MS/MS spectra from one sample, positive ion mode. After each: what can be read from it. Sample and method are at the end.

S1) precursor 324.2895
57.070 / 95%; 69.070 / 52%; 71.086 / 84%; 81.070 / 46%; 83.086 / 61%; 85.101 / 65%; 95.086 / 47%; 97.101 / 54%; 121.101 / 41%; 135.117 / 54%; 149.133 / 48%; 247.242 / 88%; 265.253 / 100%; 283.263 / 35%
Ion formula C20H38NO2+; adduct and structure open. Observed at 441 s.
Annotated peaks: 283.263 = C18H35O2+ loss of C2H3N; 265.253 = C18H33O+ loss of C2H5NO; 247.242 = C18H31+ loss of C2H7NO2; 149.133 = C11H17+; 135.117 = C10H15+; 121.101 = C9H13+; 97.101 = C7H13+; 95.086 = C7H11+; 85.101 = C6H13+; 83.086 = C6H11+; 81.070 = C6H9+; 71.086 = C5H11+; 69.070 = C5H9+; 57.070 = C4H9+

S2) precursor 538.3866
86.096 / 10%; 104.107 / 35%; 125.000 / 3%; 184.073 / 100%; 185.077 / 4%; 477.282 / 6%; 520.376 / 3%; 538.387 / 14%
LPC 19:0, C27H56NO7P, [M+H]+; lysophosphatidylcholine by its class-specific fragments. Observed at 442 s.
Annotated peaks: 538.387 = C27H57NO7P+ precursor; 184.073 = C5H15NO4P+; 104.107 = C5H14NO+; 86.096 = C5H12N+

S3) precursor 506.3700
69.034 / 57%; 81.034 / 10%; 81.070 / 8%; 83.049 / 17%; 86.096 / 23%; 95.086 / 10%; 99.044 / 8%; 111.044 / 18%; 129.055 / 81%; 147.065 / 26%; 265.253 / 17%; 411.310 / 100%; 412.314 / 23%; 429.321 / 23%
Ion formula C26H52NO8+; adduct and structure open. Observed at 445 s.
Annotated peaks: 429.321 = C24H45O6+ loss of C2H7NO2; 411.310 = C24H43O5+ loss of C2H9NO3; 265.253 = C18H33O+; 147.065 = C6H11O4+; 129.055 = C6H9O3+; 111.044 = C6H7O2+; 99.044 = C5H7O2+; 95.086 = C7H11+; 83.049 = C5H7O+; 81.070 = C6H9+; 81.034 = C5H5O+; 69.034 = C4H5O+

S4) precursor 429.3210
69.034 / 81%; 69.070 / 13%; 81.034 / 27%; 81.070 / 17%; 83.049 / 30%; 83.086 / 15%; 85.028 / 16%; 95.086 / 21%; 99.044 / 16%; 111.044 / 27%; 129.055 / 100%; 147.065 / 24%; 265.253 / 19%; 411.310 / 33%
Ion formula C24H45O6+; adduct and structure open. Likely class: Fatty Acyls. Possibly an in-source product of S3. Observed at 446 s.
Annotated peaks: 411.310 = C24H43O5+ loss of H2O; 265.253 = C18H33O+; 147.065 = C6H11O4+; 129.055 = C6H9O3+; 111.044 = C6H7O2+; 99.044 = C5H7O2+; 95.086 = C7H11+; 85.028 = C4H5O2+; 83.086 = C6H11+; 83.049 = C5H7O+; 81.070 = C6H9+; 81.034 = C5H5O+; 69.070 = C5H9+; 69.034 = C4H5O+

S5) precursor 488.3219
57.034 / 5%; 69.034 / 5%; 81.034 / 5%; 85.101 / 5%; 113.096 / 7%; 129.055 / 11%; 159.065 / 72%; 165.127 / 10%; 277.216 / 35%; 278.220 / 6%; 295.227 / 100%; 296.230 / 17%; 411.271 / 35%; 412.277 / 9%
Likely formula C25H42O8 ([M+NH4]+, ion C25H46NO8+). Likely class: Glycerolipids. This ion alone may not settle the call. Observed at 448 s.
Annotated peaks: 295.227 = C18H31O3+; 277.216 = C18H29O2+; 165.127 = C11H17O+; 159.065 = C7H11O4+; 129.055 = C6H9O3+; 113.096 = C7H13O+; 85.101 = C6H13+; 81.034 = C5H5O+; 69.034 = C4H5O+; 57.034 = C3H5O+

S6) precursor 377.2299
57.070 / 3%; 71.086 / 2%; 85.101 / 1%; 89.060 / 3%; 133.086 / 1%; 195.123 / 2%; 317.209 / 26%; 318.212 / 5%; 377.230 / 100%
Likely formula C20H34O5 ([M+Na]+, ion C20H34NaO5+). Observed at 450 s.
Annotated peaks: 377.230 = C20H34NaO5+ precursor; 317.209 = C18H30NaO3+ loss of C2H4O2; 195.123 = C8H19O5+; 85.101 = C6H13+; 71.086 = C5H11+; 57.070 = C4H9+
Ranked candidates for C20H34O5 [M+Na]+: 1-O-acetyl hygrophorone E12, CCCCCCCCCCCCC(=O)C1(O)C(O)C=CC1OC(C)=O (0.08); 1-(2-hydroxy-4-methyl-5-oxo-2H-furan-3-yl)tridecyl acetate, CCCCCCCCCCCCC(OC(C)=O)C1=C(C)C(=O)OC1O (0.03); not listed (0.89)

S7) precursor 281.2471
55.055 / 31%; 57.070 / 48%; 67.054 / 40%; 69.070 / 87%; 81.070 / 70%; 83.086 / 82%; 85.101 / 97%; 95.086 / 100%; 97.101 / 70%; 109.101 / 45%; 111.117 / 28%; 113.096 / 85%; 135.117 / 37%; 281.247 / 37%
Ion formula C18H33O2+; adduct and structure open. Observed at 452 s.
Annotated peaks: 281.247 = C18H33O2+ precursor; 135.117 = C10H15+; 113.096 = C7H13O+; 111.117 = C8H15+; 109.101 = C8H13+; 97.101 = C7H13+; 95.086 = C7H11+; 85.101 = C6H13+; 83.086 = C6H11+; 81.070 = C6H9+; 69.070 = C5H9+; 67.054 = C5H7+; 57.070 = C4H9+; 55.055 = C4H7+

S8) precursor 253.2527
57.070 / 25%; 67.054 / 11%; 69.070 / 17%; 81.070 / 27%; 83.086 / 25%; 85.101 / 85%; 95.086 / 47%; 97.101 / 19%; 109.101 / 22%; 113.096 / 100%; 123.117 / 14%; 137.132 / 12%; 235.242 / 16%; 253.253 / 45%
Ion formula C17H33O+; adduct and structure open. Observed at 453 s.
Annotated peaks: 253.253 = C17H33O+ precursor; 235.242 = C17H31+ loss of H2O; 137.132 = C10H17+; 123.117 = C9H15+; 113.096 = C7H13O+; 109.101 = C8H13+; 97.101 = C7H13+; 95.086 = C7H11+; 85.101 = C6H13+; 83.086 = C6H11+; 81.070 = C6H9+; 69.070 = C5H9+; 67.054 = C5H7+; 57.070 = C4H9+

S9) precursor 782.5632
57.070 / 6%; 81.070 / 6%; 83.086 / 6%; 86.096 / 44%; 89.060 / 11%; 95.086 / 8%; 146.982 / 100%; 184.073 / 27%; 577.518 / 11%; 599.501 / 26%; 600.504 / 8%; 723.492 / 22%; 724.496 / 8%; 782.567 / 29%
Lipid PC 34:1 (C42H82NO8P, [M+Na]+); chains and positions are not fixed. Observed at 453 s.
Annotated peaks: 782.567 = C42H82NNaO8P+ precursor; 723.492 = C39H73NaO8P+ loss of C3H9N; 599.501 = C37H68NaO4+; 146.982 = C2H5NaO4P+; 95.086 = C7H11+; 86.096 = C5H12N+; 83.086 = C6H11+; 81.070 = C6H9+; 57.070 = C4H9+

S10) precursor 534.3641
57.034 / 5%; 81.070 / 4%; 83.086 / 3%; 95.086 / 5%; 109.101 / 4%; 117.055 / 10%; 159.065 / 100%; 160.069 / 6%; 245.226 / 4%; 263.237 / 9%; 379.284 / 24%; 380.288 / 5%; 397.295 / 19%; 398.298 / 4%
Likely formula C27H48O9 ([M+NH4]+, ion C27H52NO9+). Observed at 454 s.
Annotated peaks: 397.295 = C23H41O5+; 263.237 = C18H31O+; 159.065 = C7H11O4+; 117.055 = C5H9O3+; 95.086 = C7H11+; 57.034 = C3H5O+

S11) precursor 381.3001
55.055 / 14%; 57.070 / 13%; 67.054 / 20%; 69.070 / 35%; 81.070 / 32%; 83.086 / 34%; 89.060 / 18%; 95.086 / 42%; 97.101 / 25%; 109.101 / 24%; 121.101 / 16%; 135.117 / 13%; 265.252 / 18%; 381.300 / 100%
Ion formula C23H41O4+; adduct and structure open. Likely class: Glycerolipids. Possibly formed in the source. Observed at 454 s.
Annotated peaks: 381.300 = C23H41O4+ precursor; 265.252 = C18H33O+; 135.117 = C10H15+; 121.101 = C9H13+; 109.101 = C8H13+; 97.101 = C7H13+; 95.086 = C7H11+; 83.086 = C6H11+; 81.070 = C6H9+; 69.070 = C5H9+; 67.054 = C5H7+; 57.070 = C4H9+; 55.055 = C4H7+

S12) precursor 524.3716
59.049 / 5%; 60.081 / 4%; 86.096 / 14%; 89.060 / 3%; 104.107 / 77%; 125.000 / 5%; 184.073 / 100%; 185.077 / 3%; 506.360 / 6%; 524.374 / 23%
Lipid: LPC 18:0 (C26H54NO7P, [M+H]+). Observed at 455 s.
Annotated peaks: 524.374 = C26H55NO7P+ precursor; 506.360 = C26H53NO6P+ loss of H2O; 184.073 = C5H15NO4P+; 125.000 = C2H6O4P+; 104.107 = C5H14NO+; 86.096 = C5H12N+; 60.081 = C3H10N+; 59.049 = C3H7O+

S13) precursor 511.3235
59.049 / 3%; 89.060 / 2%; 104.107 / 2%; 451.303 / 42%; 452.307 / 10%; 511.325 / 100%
Likely formula C26H48O8 ([M+Na]+, ion C26H48NaO8+). Observed at 456 s.
Annotated peaks: 511.325 = C26H48NaO8+ precursor; 451.303 = C24H44NaO6+ loss of C2H4O2; 89.060 = C4H9O2+; 59.049 = C3H7O+
Ranked candidates for C26H48O8 [M+Na]+: CCCCCCCCCCCCCC(CCC(CC(=O)OC(CO)CO)OC(C)=O)OC(C)=O (0.08); CC(=O)OC(CCCCCCCCCCCCCC(C)OC1OC(C)C(O)CC1O)CC(=O)O (in silico) (0.03); not listed (0.89)

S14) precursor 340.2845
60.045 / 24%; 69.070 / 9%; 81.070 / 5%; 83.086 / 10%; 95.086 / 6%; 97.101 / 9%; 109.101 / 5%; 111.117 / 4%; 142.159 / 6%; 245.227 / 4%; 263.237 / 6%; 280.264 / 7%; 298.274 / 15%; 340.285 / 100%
Likely formula C20H37NO3 ([M+H]+, ion C20H38NO3+). Likely class: Fatty Acyls. Observed at 459 s.
Annotated peaks: 340.285 = C20H38NO3+ precursor; 298.274 = C18H36NO2+ loss of C2H2O; 280.264 = C18H34NO+ loss of C2H4O2; 263.237 = C18H31O+ loss of C2H7NO2; 245.227 = C18H29+ loss of C2H9NO3; 142.159 = C9H20N+; 111.117 = C8H15+; 109.101 = C8H13+; 97.101 = C7H13+; 95.086 = C7H11+; 83.086 = C6H11+; 81.070 = C6H9+; 69.070 = C5H9+; 60.045 = C2H6NO+

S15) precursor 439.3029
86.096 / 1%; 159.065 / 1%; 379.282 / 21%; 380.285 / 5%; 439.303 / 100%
Likely formula C23H44O6 ([M+Na]+, ion C23H44NaO6+). Observed at 462 s.
Annotated peaks: 439.303 = C23H44NaO6+ precursor; 379.282 = C21H40NaO4+ loss of C2H4O2

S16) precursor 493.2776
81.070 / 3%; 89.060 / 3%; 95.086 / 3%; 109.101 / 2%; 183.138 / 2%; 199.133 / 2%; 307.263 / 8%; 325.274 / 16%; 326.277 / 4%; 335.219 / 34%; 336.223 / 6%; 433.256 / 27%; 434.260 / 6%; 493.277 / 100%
Likely formula C25H42O8 ([M+Na]+, ion C25H42NaO8+). Likely class: Glycerolipids. Observed at 462 s.
Annotated peaks: 493.277 = C25H42NaO8+ precursor; 433.256 = C23H38NaO6+ loss of C2H4O2; 335.219 = C18H32NaO4+; 325.274 = C20H37O3+; 307.263 = C20H35O2+; 199.133 = C11H19O3+; 183.138 = C11H19O2+; 109.101 = C8H13+; 95.086 = C7H11+; 89.060 = C4H9O2+; 81.070 = C6H9+

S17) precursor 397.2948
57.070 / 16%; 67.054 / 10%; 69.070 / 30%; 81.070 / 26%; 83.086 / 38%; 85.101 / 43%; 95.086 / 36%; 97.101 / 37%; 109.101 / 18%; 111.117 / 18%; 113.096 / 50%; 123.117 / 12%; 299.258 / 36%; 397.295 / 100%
Ion formula C23H41O5+; adduct and structure open. Observed at 464 s.
Annotated peaks: 397.295 = C23H41O5+ precursor; 299.258 = C18H35O3+ loss of C5H6O2; 123.117 = C9H15+; 113.096 = C7H13O+; 111.117 = C8H15+; 109.101 = C8H13+; 97.101 = C7H13+; 95.086 = C7H11+; 85.101 = C6H13+; 83.086 = C6H11+; 81.070 = C6H9+; 69.070 = C5H9+; 67.054 = C5H7+; 57.070 = C4H9+

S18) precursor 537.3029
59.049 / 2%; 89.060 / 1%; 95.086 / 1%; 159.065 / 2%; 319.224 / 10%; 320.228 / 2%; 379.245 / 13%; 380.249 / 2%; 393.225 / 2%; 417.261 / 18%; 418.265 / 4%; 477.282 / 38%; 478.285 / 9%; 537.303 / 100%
Likely formula C27H46O9 ([M+Na]+, ion C27H46NaO9+). Observed at 465 s.
Annotated peaks: 537.303 = C27H46NaO9+ precursor; 477.282 = C25H42NaO7+ loss of C2H4O2; 417.261 = C23H38NaO5+; 393.225 = C20H34NaO6+; 379.245 = C20H36NaO5+; 319.224 = C18H32NaO3+; 159.065 = C7H11O4+; 59.049 = C3H7O+

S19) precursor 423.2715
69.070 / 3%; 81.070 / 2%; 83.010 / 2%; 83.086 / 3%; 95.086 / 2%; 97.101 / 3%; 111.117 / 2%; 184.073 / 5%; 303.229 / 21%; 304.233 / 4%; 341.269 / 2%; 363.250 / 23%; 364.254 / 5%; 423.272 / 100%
Likely formula C22H40O6 ([M+Na]+, ion C22H40NaO6+). Likely class: Fatty Acyls. Observed at 465 s.
Annotated peaks: 423.272 = C22H40NaO6+ precursor; 363.250 = C20H36NaO4+ loss of C2H4O2; 341.269 = C20H37O4+ loss of C2H3NaO2; 303.229 = C18H32NaO2+; 184.073 = C9H12O4+•; 111.117 = C8H15+; 97.101 = C7H13+; 95.086 = C7H11+; 83.086 = C6H11+; 83.010 = C2H4NaO2+; 81.070 = C6H9+; 69.070 = C5H9+

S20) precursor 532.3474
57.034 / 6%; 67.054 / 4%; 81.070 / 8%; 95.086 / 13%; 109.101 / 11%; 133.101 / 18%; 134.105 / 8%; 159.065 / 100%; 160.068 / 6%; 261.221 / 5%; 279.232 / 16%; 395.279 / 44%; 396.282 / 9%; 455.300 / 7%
Likely formula C27H46O9 ([M+NH4]+, ion C27H50NO9+). Observed at 466 s.
Annotated peaks: 455.300 = C25H43O7+ loss of C2H7NO2; 395.279 = C23H39O5+; 279.232 = C18H31O2+; 261.221 = C18H29O+; 159.065 = C7H11O4+; 133.101 = C10H13+; 109.101 = C8H13+; 95.086 = C7H11+; 81.070 = C6H9+; 67.054 = C5H7+; 57.034 = C3H5O+

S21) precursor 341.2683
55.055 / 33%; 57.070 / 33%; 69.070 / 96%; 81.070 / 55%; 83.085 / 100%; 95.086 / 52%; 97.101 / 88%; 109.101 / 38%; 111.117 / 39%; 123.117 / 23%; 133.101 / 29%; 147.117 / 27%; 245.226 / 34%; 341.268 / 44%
Ion formula C20H37O4+; adduct and structure open. Likely class: Fatty Acyls. Observed at 467 s.
Annotated peaks: 341.268 = C20H37O4+ precursor; 245.226 = C18H29+ loss of C2H8O4; 147.117 = C11H15+; 133.101 = C10H13+; 123.117 = C9H15+; 111.117 = C8H15+; 109.101 = C8H13+; 97.101 = C7H13+; 95.086 = C7H11+; 83.085 = C6H11+; 81.070 = C6H9+; 69.070 = C5H9+; 57.070 = C4H9+; 55.055 = C4H7+

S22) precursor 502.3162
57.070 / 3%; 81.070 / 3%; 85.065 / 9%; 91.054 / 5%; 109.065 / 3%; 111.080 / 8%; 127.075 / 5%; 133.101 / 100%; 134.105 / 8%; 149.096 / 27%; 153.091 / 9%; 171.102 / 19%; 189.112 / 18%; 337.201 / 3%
C29H40O6, [M+NH4]+: CCCc1ccc(C2OC(C(O)CO)C3OC(c4ccc(CCC)cc4)OC(CCC)C3O2)cc1 or an isomer (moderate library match). Belongs to Benzenoids > Benzene and substituted derivatives. Observed at 467 s.
Annotated peaks: 189.112 = C9H17O4+; 171.102 = C9H15O3+; 153.091 = C9H13O2+; 149.096 = C10H13O+; 133.101 = C10H13+; 109.065 = C7H9O+; 91.054 = C7H7+; 85.065 = C5H9O+

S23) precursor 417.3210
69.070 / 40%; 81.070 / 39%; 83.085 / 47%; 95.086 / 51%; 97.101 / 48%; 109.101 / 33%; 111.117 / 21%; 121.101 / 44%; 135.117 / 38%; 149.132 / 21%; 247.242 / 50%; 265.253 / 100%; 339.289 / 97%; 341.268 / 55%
Likely formula C23H44O6 ([M+H]+, ion C23H45O6+). Observed at 467 s.
Annotated peaks: 341.268 = C20H37O4+ loss of C3H8O2; 339.289 = C21H39O3+ loss of C2H6O3; 265.253 = C18H33O+; 149.132 = C11H17+; 135.117 = C10H15+; 121.101 = C9H13+; 111.117 = C8H15+; 109.101 = C8H13+; 97.101 = C7H13+; 95.086 = C7H11+; 83.085 = C6H11+; 81.070 = C6H9+; 69.070 = C5H9+

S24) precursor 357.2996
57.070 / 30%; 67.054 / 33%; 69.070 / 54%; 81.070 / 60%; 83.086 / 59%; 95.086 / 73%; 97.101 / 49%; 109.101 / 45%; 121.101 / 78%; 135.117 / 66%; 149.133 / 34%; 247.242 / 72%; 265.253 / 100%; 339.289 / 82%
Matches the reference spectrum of MG 18:1: C21H40O4, ion [M+H]+. Belongs to monoacylglycerol. Observed at 467 s.
Annotated peaks: 339.289 = C21H39O3+ loss of H2O; 265.253 = C18H33O+ loss of C3H8O3; 247.242 = C18H31+; 149.133 = C11H17+; 135.117 = C10H15+; 121.101 = C9H13+; 109.101 = C8H13+; 97.101 = C7H13+; 95.086 = C7H11+; 83.086 = C6H11+; 81.070 = C6H9+; 69.070 = C5H9+; 67.054 = C5H7+; 57.070 = C4H9+

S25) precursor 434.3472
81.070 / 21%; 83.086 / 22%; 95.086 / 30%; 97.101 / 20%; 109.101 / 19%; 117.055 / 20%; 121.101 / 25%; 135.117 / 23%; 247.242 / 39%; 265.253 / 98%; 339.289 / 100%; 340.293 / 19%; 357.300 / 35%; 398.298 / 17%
Ion formula C23H48NO6+; adduct and structure open. This ion alone may not settle the call. Observed at 467 s.
Annotated peaks: 357.300 = C21H41O4+ loss of C2H7NO2; 339.289 = C21H39O3+ loss of C2H9NO3; 135.117 = C10H15+; 121.101 = C9H13+; 117.055 = C5H9O3+; 109.101 = C8H13+; 97.101 = C7H13+; 95.086 = C7H11+; 83.086 = C6H11+; 81.070 = C6H9+

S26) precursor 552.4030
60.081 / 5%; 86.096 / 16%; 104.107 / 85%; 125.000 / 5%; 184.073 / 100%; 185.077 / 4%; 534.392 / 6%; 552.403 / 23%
Level 3: LPC 20:0 | C28H58NO7P | [M+H]+. Observed at 468 s.
Annotated peaks: 552.403 = C28H59NO7P+ precursor; 534.392 = C28H57NO6P+ loss of H2O; 184.073 = C5H15NO4P+; 125.000 = C2H6O4P+; 104.107 = C5H14NO+; 86.096 = C5H12N+; 60.081 = C3H10N+

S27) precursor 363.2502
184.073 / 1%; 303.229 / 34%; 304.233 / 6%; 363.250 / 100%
Likely formula C20H36O4 ([M+Na]+, ion C20H36NaO4+). Likely class: Fatty Acyls. Observed at 471 s.
Annotated peaks: 363.250 = C20H36NaO4+ precursor; 303.229 = C18H32NaO2+ loss of C2H4O2
Ranked candidates for C20H36O4 [M+Na]+: 12-acetyloxyoctadec-9-enoic acid, CCCCCCC(CC=CCCCCCCCC(=O)O)OC(C)=O (0.11); 8-acetyloxyoctadec-9-enoic acid, CCCCCCCCC=CC(CCCCCCC(=O)O)OC(C)=O (0.07); CCCCCCC(C)C(C)CC(CC1CCCC(=O)O1)OC(C)=O (in silico) (0.03); not listed (0.79)

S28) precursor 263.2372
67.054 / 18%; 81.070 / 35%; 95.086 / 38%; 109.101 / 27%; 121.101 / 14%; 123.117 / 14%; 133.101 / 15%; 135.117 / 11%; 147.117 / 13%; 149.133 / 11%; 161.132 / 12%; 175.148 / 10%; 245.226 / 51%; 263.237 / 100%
Ion formula C18H31O+; adduct and structure open. Likely class: Fatty Acyls. Possibly formed in the source. Observed at 471 s.
Annotated peaks: 263.237 = C18H31O+ precursor; 245.226 = C18H29+ loss of H2O; 175.148 = C13H19+ loss of C5H12O; 161.132 = C12H17+; 149.133 = C11H17+; 147.117 = C11H15+; 135.117 = C10H15+; 133.101 = C10H13+; 123.117 = C9H15+; 121.101 = C9H13+; 109.101 = C8H13+; 95.086 = C7H11+; 81.070 = C6H9+; 67.054 = C5H7+

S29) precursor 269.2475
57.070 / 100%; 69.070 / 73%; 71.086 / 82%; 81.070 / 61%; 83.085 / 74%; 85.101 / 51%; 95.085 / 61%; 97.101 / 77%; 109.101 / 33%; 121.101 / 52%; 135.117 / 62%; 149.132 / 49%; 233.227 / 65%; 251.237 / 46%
Ion formula C17H33O2+; adduct and structure open. Observed at 474 s.
Annotated peaks: 251.237 = C17H31O+ loss of H2O; 233.227 = C17H29+ loss of 2 H2O; 135.117 = C10H15+; 121.101 = C9H13+; 109.101 = C8H13+; 97.101 = C7H13+; 95.085 = C7H11+; 85.101 = C6H13+; 83.085 = C6H11+; 81.070 = C6H9+; 71.086 = C5H11+; 69.070 = C5H9+; 57.070 = C4H9+

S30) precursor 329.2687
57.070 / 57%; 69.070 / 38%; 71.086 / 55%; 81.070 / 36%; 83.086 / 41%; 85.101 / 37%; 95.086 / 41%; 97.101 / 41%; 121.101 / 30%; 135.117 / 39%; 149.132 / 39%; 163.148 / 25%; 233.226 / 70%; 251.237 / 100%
Likely formula C19H36O4 ([M+H]+, ion C19H37O4+). Observed at 474 s.
Annotated peaks: 251.237 = C17H31O+ loss of C2H6O3; 233.226 = C17H29+ loss of C2H8O4; 163.148 = C12H19+; 149.132 = C11H17+; 135.117 = C10H15+; 121.101 = C9H13+; 97.101 = C7H13+; 95.086 = C7H11+; 85.101 = C6H13+; 83.086 = C6H11+; 81.070 = C6H9+; 71.086 = C5H11+; 69.070 = C5H9+; 57.070 = C4H9+

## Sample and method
Species: Baboon
MS platform: Q Exactive
Study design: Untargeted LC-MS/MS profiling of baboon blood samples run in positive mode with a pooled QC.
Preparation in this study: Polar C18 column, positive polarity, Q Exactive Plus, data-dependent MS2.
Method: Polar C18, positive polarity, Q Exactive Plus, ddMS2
Material: blood
Dataset: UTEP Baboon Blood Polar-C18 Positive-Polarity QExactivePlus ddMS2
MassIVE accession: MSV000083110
